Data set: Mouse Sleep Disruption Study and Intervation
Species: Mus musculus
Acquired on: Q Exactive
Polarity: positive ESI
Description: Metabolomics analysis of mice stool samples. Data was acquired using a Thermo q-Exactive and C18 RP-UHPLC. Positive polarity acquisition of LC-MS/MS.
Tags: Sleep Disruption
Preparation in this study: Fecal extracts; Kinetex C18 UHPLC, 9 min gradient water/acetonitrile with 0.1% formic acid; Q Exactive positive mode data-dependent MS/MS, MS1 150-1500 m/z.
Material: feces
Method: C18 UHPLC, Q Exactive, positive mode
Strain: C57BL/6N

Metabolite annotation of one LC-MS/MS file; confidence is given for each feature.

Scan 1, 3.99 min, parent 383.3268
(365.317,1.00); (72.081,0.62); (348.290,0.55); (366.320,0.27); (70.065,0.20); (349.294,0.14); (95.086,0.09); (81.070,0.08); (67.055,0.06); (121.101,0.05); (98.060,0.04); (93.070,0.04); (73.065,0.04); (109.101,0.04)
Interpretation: C22H43N2O3+; most likely C22H42N2O3 as [M+H]+. No structure assigned. (p = 0.97).
Peaks: 365.317 C22H41N2O2+ (loss of H2O); 348.290 C22H38NO2+ (loss of H2O + NH3); 121.101 C9H13+; 98.060 C5H8NO+; 95.086 C7H11+; 93.070 C7H9+; 81.070 C6H9+; 72.081 C4H10N+; 70.065 C4H8N+; 67.055 C5H7+

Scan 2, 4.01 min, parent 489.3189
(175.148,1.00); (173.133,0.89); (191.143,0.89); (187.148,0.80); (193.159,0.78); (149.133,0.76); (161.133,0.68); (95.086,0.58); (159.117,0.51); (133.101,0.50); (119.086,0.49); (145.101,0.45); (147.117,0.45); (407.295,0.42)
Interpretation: C29H45O6+; most likely C29H44O6 as [M+H]+. No structure assigned. (p = 0.92).
Peaks: 407.295 C28H39O2+ (loss of CH6O4); 193.159 C13H21O+; 191.143 C13H19O+; 187.148 C14H19+; 175.148 C13H19+; 173.133 C13H17+; 161.133 C12H17+; 159.117 C12H15+; 149.133 C11H17+; 147.117 C11H15+; 145.101 C11H13+; 133.101 C10H13+; 119.086 C9H11+; 95.086 C7H11+
Structure candidates for C29H44O6 [M+H]+, most likely first: CC1(C)CCC2(C(=O)O)CCC3=C(CCC4C3(C)CCC3C4(C)CC(O)C(O)C3(C)C(=O)O)C2C1 0.16; something else 0.84

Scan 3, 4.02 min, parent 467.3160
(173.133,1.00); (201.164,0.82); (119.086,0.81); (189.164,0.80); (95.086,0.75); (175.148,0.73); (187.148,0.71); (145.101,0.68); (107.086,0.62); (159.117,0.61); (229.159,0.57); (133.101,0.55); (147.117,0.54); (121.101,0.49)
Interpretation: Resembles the [M+H-H2O]+ spectrum of Asiatic Acid (CC1CCC2(C(=O)O)CCC3(C)C(=CCC4C5(C)CC(O)C(O)C(C)(CO)C5CCC43C)C2C1C, m/z 471.3469); the precursor differs by -H4. That gives C30H43O4+. The formula is firmer than the structure.
Peaks: 201.164 C15H21+; 189.164 C14H21+; 187.148 C14H19+; 175.148 C13H19+; 173.133 C13H17+; 159.117 C12H15+; 147.117 C11H15+; 145.101 C11H13+; 133.101 C10H13+; 121.101 C9H13+; 119.086 C9H11+; 107.086 C8H11+; 95.086 C7H11+

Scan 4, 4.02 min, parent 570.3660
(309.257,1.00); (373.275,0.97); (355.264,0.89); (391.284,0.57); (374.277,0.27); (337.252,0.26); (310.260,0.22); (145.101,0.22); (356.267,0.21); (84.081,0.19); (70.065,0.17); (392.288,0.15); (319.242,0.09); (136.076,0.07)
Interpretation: C30H52NO9+; most likely C30H48O9 as [M+NH4]+. No structure assigned. Likely class: Steroids and steroid derivatives. (p = 0.96).
Peaks: 391.284 C24H39O4+; 373.275 C24H37O3+; 309.257 C23H33+; 145.101 C11H13+

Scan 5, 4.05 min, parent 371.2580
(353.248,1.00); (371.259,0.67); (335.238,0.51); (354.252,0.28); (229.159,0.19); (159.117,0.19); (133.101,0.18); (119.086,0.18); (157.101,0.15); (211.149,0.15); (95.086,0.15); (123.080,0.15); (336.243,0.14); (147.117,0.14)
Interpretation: Composition C24H35O3+; not identified further. Likely class: Steroids and steroid derivatives. (p = 1.00).
Peaks: 371.259 precursor; 353.248 C24H33O2+ (loss of H2O); 335.238 C24H31O+ (loss of 2 H2O); 229.159 C16H21O+; 211.149 C16H19+; 159.117 C12H15+; 157.101 C12H13+; 147.117 C11H15+; 133.101 C10H13+; 123.080 C8H11O+; 119.086 C9H11+; 95.086 C7H11+

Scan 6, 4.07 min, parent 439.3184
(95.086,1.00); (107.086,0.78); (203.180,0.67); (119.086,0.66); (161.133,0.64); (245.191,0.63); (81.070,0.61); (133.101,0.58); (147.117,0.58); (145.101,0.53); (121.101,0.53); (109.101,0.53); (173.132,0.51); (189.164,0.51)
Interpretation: Level 3: related to the [M+H-H2O]+ ion of 3-Hydroxy-11-ursen-28,13-olide, CC1CCC23CCC4(C)C5(C)CCC6C(C)(C)C(O)CCC6(C)C5C=CC4(OC2=O)C3C1C, with +O -CH2 (+1.9793 Da). Ion formula C29H43O3+. The link is tentative.
Peaks: 245.191 C17H25O+; 203.180 C15H23+; 189.164 C14H21+; 173.132 C13H17+; 161.133 C12H17+; 147.117 C11H15+; 145.101 C11H13+; 133.101 C10H13+; 121.101 C9H13+; 119.086 C9H11+; 109.101 C8H13+; 107.086 C8H11+; 95.086 C7H11+; 81.070 C6H9+

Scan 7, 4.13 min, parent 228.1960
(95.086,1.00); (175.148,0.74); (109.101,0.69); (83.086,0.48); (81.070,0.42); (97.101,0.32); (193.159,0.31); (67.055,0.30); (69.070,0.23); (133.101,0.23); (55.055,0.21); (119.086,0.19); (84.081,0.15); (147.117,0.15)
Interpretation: Composition C13H26NO2+; not identified further. Likely class: Fatty Acyls. (p = 1.00).
Peaks: 193.159 C13H21O+ (loss of H2O + NH3); 175.148 C13H19+ (loss of 2 H2O + NH3); 147.117 C11H15+ (loss of C2H11NO2); 133.101 C10H13+ (loss of C3H13NO2); 119.086 C9H11+; 109.101 C8H13+; 97.101 C7H13+; 95.086 C7H11+; 84.081 C5H10N+; 83.086 C6H11+; 81.070 C6H9+; 69.070 C5H9+; 67.055 C5H7+; 55.055 C4H7+

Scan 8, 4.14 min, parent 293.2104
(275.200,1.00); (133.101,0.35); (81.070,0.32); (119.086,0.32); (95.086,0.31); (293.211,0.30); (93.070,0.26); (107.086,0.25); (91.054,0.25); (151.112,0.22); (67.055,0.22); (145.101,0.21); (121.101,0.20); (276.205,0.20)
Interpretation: Composition C18H29O3+; not identified further. (p = 1.00).
Peaks: 293.211 precursor; 275.200 C18H27O2+ (loss of H2O); 151.112 C10H15O+; 145.101 C11H13+; 133.101 C10H13+; 121.101 C9H13+; 119.086 C9H11+; 107.086 C8H11+; 95.086 C7H11+; 93.070 C7H9+; 91.054 C7H7+; 81.070 C6H9+; 67.055 C5H7+

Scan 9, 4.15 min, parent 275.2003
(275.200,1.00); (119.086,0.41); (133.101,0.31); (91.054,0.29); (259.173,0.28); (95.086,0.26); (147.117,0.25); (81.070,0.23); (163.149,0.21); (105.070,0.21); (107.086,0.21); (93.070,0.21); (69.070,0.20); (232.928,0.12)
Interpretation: Composition C18H27O2+; not identified further. (p = 1.00).
Peaks: 275.200 precursor; 163.149 C12H19+; 147.117 C11H15+; 133.101 C10H13+; 119.086 C9H11+; 107.086 C8H11+; 105.070 C8H9+; 95.086 C7H11+; 93.070 C7H9+; 91.054 C7H7+; 81.070 C6H9+; 69.070 C5H9+

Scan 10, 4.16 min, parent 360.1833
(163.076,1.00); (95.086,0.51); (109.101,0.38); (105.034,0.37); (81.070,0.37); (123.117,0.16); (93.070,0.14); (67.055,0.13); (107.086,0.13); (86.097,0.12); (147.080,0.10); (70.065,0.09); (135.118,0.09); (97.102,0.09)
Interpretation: C20H26NO5+; most likely C20H22O5 as [M+NH4]+. No structure assigned. (p = 0.94).
Peaks: 163.076 C10H11O2+; 147.080 C10H11O+; 135.118 C10H15+; 123.117 C9H15+; 109.101 C8H13+; 107.086 C8H11+; 105.034 C7H5O+; 97.102 C7H13+; 95.086 C7H11+; 93.070 C7H9+; 81.070 C6H9+; 67.055 C5H7+
Structure candidates for C20H22O5 [M+NH4]+, most likely first: Di(propylene glycol) dibenzoate, CC(COCC(C)OC(=O)c1ccccc1)OC(=O)c1ccccc1 0.30; 2-(2-benzoyloxypropoxy)propyl benzoate, CC(COC(=O)c1ccccc1)OCC(C)OC(=O)c1ccccc1 0.15; 2-(1-benzoyloxypropan-2-yloxy)propyl benzoate, CC(COC(=O)c1ccccc1)OC(C)COC(=O)c1ccccc1 0.06; 3-(3-benzoyloxypropoxy)propyl benzoate, O=C(OCCCOCCCOC(=O)c1ccccc1)c1ccccc1 0.05; something else 0.44

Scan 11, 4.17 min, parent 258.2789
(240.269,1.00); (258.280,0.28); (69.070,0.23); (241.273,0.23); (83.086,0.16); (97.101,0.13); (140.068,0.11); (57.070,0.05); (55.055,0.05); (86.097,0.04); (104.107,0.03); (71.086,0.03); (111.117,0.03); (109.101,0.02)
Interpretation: C16H36NO+; most likely C16H35NO as [M+H]+. No structure assigned. (p = 0.98).
Peaks: 258.280 precursor; 240.269 C16H34N+ (loss of H2O); 97.101 C7H13+; 86.097 C5H12N+; 83.086 C6H11+; 69.070 C5H9+; 57.070 C4H9+; 55.055 C4H7+
Structure candidates for C16H35NO [M+H]+, most likely first: 1-aminohexadecan-2-ol, CCCCCCCCCCCCCCC(O)CN 0.22; CCCCCCCCCCCCC(O)CCCN (in silico) 0.03; something else 0.75

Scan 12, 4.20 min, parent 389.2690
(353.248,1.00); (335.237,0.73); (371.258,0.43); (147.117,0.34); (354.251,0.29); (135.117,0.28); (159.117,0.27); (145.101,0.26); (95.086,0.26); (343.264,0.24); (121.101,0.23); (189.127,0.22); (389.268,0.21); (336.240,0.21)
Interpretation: Composition C24H37O4+; not identified further. Likely class: Steroids and steroid derivatives. (p = 1.00).
Peaks: 389.268 precursor; 371.258 C24H35O3+ (loss of H2O); 353.248 C24H33O2+ (loss of 2 H2O); 343.264 C23H35O2+ (loss of CH2O2); 335.237 C24H31O+ (loss of 3 H2O); 189.127 C13H17O+; 159.117 C12H15+; 147.117 C11H15+; 145.101 C11H13+; 135.117 C10H15+; 121.101 C9H13+; 95.086 C7H11+

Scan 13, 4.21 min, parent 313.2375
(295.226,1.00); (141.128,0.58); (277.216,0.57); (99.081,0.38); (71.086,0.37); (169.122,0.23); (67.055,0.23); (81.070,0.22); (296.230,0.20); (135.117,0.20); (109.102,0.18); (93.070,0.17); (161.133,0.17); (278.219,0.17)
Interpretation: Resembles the [M+H]+ spectrum of FA 18:2;O (m/z 297.2424); the precursor differs by +O. Ion C18H33O4+, neutral C18H32O4. Suggests an extra oxygen (hydroxylated or oxidized form). The link is tentative.
Peaks: 295.226 C18H31O3+ (loss of H2O); 277.216 C18H29O2+ (loss of 2 H2O); 169.122 C10H17O2+; 161.133 C12H17+; 135.117 C10H15+; 109.102 C8H13+; 99.081 C6H11O+; 93.070 C7H9+; 81.070 C6H9+; 71.086 C5H11+; 67.055 C5H7+

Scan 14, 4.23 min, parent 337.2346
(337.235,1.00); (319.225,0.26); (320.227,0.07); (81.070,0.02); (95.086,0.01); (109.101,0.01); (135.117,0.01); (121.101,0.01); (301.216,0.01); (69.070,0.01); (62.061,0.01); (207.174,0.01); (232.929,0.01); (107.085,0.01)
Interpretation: C18H34NaO4+; most likely C18H34O4 as [M+Na]+. No structure assigned. (p = 0.97).
Peaks: 337.235 precursor; 319.225 C18H32NaO3+ (loss of H2O); 95.086 C7H11+; 81.070 C6H9+

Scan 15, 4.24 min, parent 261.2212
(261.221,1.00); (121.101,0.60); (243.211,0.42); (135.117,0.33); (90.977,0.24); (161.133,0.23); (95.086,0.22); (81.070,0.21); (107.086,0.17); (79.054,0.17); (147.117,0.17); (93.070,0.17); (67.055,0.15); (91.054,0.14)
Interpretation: Composition C18H29O+; not identified further. (p = 1.00).
Peaks: 261.221 precursor; 243.211 C18H27+ (loss of H2O); 161.133 C12H17+; 147.117 C11H15+; 135.117 C10H15+; 121.101 C9H13+; 107.086 C8H11+; 95.086 C7H11+; 93.070 C7H9+; 91.054 C7H7+; 81.070 C6H9+; 79.054 C6H7+; 67.055 C5H7+

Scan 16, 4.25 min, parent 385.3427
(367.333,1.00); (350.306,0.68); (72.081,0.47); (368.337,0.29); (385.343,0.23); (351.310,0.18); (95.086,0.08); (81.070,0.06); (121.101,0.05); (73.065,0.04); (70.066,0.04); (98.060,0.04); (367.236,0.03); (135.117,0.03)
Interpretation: C22H45N2O3+; most likely C22H44N2O3 as [M+H]+. No structure assigned. (p = 0.98).
Peaks: 385.343 precursor; 367.333 C22H43N2O2+ (loss of H2O); 350.306 C22H40NO2+ (loss of H2O + NH3); 121.101 C9H13+; 95.086 C7H11+; 81.070 C6H9+; 73.065 C4H9O+; 72.081 C4H10N+

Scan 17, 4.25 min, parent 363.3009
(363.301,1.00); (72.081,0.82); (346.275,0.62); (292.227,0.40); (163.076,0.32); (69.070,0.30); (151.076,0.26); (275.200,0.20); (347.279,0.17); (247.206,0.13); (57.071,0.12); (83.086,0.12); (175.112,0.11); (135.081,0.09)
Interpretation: Composition C22H39N2O2+; not identified further. (p = 0.95).
Peaks: 363.301 precursor; 346.275 C22H36NO2+ (loss of NH3); 292.227 C18H30NO2+ (loss of C4H9N); 275.200 C18H27O2+ (loss of C4H12N2); 247.206 C17H27O+; 175.112 C12H15O+; 163.076 C10H11O2+; 151.076 C9H11O2+; 135.081 C9H11O+; 83.086 C6H11+; 72.081 C4H10N+; 69.070 C5H9+; 57.071 C4H9+

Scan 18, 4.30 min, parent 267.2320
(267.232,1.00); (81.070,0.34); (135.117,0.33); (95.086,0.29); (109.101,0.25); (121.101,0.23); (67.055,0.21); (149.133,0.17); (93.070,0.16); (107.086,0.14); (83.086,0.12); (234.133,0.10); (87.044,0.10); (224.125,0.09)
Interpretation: Composition C17H31O2+; not identified further. (p = 0.99).
Peaks: 267.232 precursor; 149.133 C11H17+; 135.117 C10H15+; 121.101 C9H13+; 109.101 C8H13+; 107.086 C8H11+; 95.086 C7H11+; 93.070 C7H9+; 87.044 C4H7O2+; 83.086 C6H11+; 81.070 C6H9+; 67.055 C5H7+

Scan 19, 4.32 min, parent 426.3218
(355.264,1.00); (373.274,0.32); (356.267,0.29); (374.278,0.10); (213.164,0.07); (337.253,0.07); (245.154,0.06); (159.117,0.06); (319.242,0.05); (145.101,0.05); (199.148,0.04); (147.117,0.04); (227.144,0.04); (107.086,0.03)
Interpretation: Level 2: cholic acid | C24H40O5 | [M+NH4]+ | C1C2C(C(O)CC3CC(O)CCC32C)C2CCC(C(C)CCC(=O)O)C2(C)C1O.
Peaks: 373.274 C24H37O3+ (loss of 2 H2O + NH3); 355.264 C24H35O2+ (loss of H9NO3); 337.253 C24H33O+ (loss of H11NO4); 227.144 C16H19O+; 213.164 C16H21+; 199.148 C15H19+; 159.117 C12H15+; 147.117 C11H15+; 145.101 C11H13+; 107.086 C8H11+

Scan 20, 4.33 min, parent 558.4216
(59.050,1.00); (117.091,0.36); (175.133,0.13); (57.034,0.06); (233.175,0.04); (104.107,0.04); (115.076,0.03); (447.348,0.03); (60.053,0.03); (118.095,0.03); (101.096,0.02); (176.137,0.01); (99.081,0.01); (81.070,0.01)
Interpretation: C27H56O10, seen as [M+NH4]+; assigned to PPG (9), CC(O)COC(C)COC(C)COC(C)COC(C)COC(C)COC(C)COC(C)COC(C)CO. (p = 0.97).
Peaks: 233.175 C12H25O4+; 175.133 C9H19O3+; 117.091 C6H13O2+; 59.050 C3H7O+; 57.034 C3H5O+
Structure candidates for C27H56O10 [M+NH4]+, most likely first: PPG (9), CC(O)COC(C)COC(C)COC(C)COC(C)COC(C)COC(C)COC(C)COC(C)CO 0.97; something else 0.03
